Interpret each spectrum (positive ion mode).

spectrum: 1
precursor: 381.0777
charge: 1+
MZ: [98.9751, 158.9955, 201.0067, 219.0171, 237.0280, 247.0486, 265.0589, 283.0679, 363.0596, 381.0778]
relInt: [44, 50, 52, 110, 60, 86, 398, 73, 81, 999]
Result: No annotation. It comes off at 20 s.

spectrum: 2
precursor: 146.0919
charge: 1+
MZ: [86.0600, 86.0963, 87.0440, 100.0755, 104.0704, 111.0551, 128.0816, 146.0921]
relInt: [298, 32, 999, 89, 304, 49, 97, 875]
ion: ["C4H8NO+ (CH4N2O lost)", null, "C4H7O2+ (CH5N3 lost)", null, "C4H10NO2+ (CH2N2 lost)", "C5H7N2O+ (H2O + NH3 lost)", "C5H10N3O+ (H2O lost)", "C5H12N3O2+ (precursor)"]
Result: Neutral formula C5H11N3O2 ([M+H]+); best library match 4-guanidinobutanoic acid, SMILES N=C(N)NCCCC(=O)O. Belongs to Carboxylic acids and derivatives. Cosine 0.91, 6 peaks. It comes off at 21 s.

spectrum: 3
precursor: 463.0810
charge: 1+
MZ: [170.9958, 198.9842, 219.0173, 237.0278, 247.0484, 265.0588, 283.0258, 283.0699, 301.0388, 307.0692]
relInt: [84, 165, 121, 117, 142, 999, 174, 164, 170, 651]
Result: Not annotated. It comes off at 22 s.

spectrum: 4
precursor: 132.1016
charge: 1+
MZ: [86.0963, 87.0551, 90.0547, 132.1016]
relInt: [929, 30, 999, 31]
ion: ["C5H12N+ (CH2O2 lost)", null, "C3H8NO2+ (C3H6 lost)", "C6H14NO2+ (precursor)"]
Result: Ion C6H14NO2+, likely [M+H]+ of C6H13NO2; structure open. Likely class: Carboxylic acids and derivatives. It comes off at 23 s.
Structure candidates for C6H13NO2 [M+H]+, most likely first: 2-(propan-2-ylamino)propanoic acid, CC(C)NC(C)C(=O)O: 0.05; Leucine, CC(C)CC(N)C(=O)O: 0.05; not listed: 0.90

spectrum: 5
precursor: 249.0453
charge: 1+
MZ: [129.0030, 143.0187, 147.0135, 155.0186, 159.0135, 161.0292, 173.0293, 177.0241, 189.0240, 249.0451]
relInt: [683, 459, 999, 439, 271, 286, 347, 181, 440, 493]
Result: Not annotated. It comes off at 21 s.

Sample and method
Source given for the study: Homo sapiens
MS platform: Q Exactive
Preparation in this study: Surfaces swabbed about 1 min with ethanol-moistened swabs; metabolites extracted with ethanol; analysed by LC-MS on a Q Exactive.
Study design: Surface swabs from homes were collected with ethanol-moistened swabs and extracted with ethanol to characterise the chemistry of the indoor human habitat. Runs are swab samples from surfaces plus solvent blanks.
Material: surface swab
Extract: ethanol
Setting: house
Data set: Homechem LCMS data
